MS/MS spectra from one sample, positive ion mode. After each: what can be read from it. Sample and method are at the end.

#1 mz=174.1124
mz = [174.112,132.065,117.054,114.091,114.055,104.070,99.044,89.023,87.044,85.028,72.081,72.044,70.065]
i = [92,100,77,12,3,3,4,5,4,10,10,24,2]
label = ["precursor","C5H10NO3+ (loss of C3H6)","C5H9O3+ (loss of C3H7N)","C6H12NO+ (loss of C2H4O2)","","","C5H7O2+ (loss of C3H9NO)","C3H5O3+ (loss of C5H11N)","","C4H5O2+ (loss of C4H11NO)","C4H10N+ (loss of C4H6O3)","C3H6NO+ (loss of C5H10O2)",""]
C8H16NO3+; most likely C8H15NO3 as [M+H]+. No structure assigned. Estimated probability 0.73. Observed at 94 s.
Candidates for C8H15NO3 [M+H]+, with the chance of each: methyl 2-propan-2-yl-1,2-oxazolidine-5-carboxylate, COC(=O)C1CCN(C(C)C)O1 17%; something else 83%

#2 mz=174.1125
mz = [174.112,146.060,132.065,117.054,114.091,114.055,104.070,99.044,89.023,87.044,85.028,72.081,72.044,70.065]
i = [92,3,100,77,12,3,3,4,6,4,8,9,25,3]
label = ["precursor","","C5H10NO3+ (loss of C3H6)","C5H9O3+ (loss of C3H7N)","C6H12NO+ (loss of C2H4O2)","","","C5H7O2+ (loss of C3H9NO)","C3H5O3+ (loss of C5H11N)","C4H7O2+ (loss of C4H9NO)","C4H5O2+ (loss of C4H11NO)","C4H10N+ (loss of C4H6O3)","C3H6NO+ (loss of C5H10O2)",""]
C8H16NO3+; most likely C8H15NO3 as [M+H]+. No structure assigned. Estimated probability 0.73. Observed at 75 s.
Candidates for C8H15NO3 [M+H]+, with the chance of each: methyl 2-propan-2-yl-1,2-oxazolidine-5-carboxylate, COC(=O)C1CCN(C(C)C)O1 17%; something else 83%

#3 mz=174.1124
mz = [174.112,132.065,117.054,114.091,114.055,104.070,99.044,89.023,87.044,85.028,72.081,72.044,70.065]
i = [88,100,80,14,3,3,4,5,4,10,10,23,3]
label = ["precursor","C5H10NO3+ (loss of C3H6)","C5H9O3+ (loss of C3H7N)","C6H12NO+ (loss of C2H4O2)","","","","C3H5O3+ (loss of C5H11N)","","C4H5O2+ (loss of C4H11NO)","C4H10N+ (loss of C4H6O3)","C3H6NO+ (loss of C5H10O2)",""]
C8H16NO3+; most likely C8H15NO3 as [M+H]+. No structure assigned. Estimated probability 0.73. Observed at 92 s.
Candidates for C8H15NO3 [M+H]+, with the chance of each: methyl 2-propan-2-yl-1,2-oxazolidine-5-carboxylate, COC(=O)C1CCN(C(C)C)O1 17%; something else 83%

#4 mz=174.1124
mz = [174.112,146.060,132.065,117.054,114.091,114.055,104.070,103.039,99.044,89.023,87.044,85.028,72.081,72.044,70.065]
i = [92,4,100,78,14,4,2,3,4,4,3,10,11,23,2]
label = ["precursor","","C5H10NO3+ (loss of C3H6)","C5H9O3+ (loss of C3H7N)","C6H12NO+ (loss of C2H4O2)","","","","","C3H5O3+ (loss of C5H11N)","","C4H5O2+ (loss of C4H11NO)","C4H10N+ (loss of C4H6O3)","C3H6NO+ (loss of C5H10O2)",""]
C8H16NO3+; most likely C8H15NO3 as [M+H]+. No structure assigned. Estimated probability 0.73. Observed at 74 s.
Candidates for C8H15NO3 [M+H]+, with the chance of each: methyl 2-propan-2-yl-1,2-oxazolidine-5-carboxylate, COC(=O)C1CCN(C(C)C)O1 17%; something else 83%

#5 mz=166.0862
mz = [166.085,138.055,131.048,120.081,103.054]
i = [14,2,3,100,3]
label = ["precursor","","C9H7O+ (loss of H2O + NH3)","C8H10N+ (loss of CH2O2)","C8H7+ (loss of CH5NO2)"]
Neutral formula C9H11NO2 ([M+H]+); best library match Phenylalanine, SMILES NC(Cc1ccccc1)C(=O)O. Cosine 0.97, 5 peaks. Observed at 73 s.

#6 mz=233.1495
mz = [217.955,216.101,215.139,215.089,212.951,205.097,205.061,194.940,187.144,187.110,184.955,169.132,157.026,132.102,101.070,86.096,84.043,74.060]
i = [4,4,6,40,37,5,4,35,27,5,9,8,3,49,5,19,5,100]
label = ["","","C10H19N2O3+ (loss of H2O)","","","","","","C9H19N2O2+ (loss of CH2O2)","","","","","C6H14NO2+ (loss of C4H7NO2)","C4H9N2O+ (loss of C6H12O3)","C5H12N+ (loss of C5H9NO4)","C4H6NO+ (loss of C6H15NO3)","C3H8NO+ (loss of C7H13NO3)"]
C10H21N2O4+; most likely C10H20N2O4 as [M+H]+. No structure assigned. Estimated probability 0.95. Observed at 74 s.

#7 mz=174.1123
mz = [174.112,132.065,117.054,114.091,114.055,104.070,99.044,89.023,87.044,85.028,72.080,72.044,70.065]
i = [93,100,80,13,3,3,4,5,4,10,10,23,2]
label = ["precursor","C5H10NO3+ (loss of C3H6)","C5H9O3+ (loss of C3H7N)","C6H12NO+ (loss of C2H4O2)","","","C5H7O2+ (loss of C3H9NO)","C3H5O3+ (loss of C5H11N)","C4H7O2+ (loss of C4H9NO)","C4H5O2+ (loss of C4H11NO)","C4H10N+ (loss of C4H6O3)","C3H6NO+ (loss of C5H10O2)",""]
C8H16NO3+; most likely C8H15NO3 as [M+H]+. No structure assigned. Estimated probability 0.73. Observed at 85 s.
Candidates for C8H15NO3 [M+H]+, with the chance of each: methyl 2-propan-2-yl-1,2-oxazolidine-5-carboxylate, COC(=O)C1CCN(C(C)C)O1 17%; something else 83%

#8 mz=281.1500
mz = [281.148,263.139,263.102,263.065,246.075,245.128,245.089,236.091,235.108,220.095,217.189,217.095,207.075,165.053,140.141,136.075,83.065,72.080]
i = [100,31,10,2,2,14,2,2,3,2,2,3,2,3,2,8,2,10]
label = ["precursor","C14H19N2O3+ (loss of H2O)","","","","C14H17N2O2+ (loss of 2 H2O)","","C12H14NO4+ (loss of C2H7N)","C12H15N2O3+ (loss of C2H6O)","C12H14NO3+ (loss of C2H7NO)","","","C10H11N2O3+ (loss of C4H10O)","","","C8H10NO+ (loss of C6H11NO3)","","C4H10N+"]
Composition C14H21N2O4+; not identified further. Estimated probability 1.00. Observed at 78 s.

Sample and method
Source given for the study: environmental samples
MS platform: Q Exactive
Preparation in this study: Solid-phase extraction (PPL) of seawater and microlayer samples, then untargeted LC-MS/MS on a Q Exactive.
This injection: setting: seaspray mesocosm; material: sea surface microlayer; extract: solid-phase extraction (PPL)
Project: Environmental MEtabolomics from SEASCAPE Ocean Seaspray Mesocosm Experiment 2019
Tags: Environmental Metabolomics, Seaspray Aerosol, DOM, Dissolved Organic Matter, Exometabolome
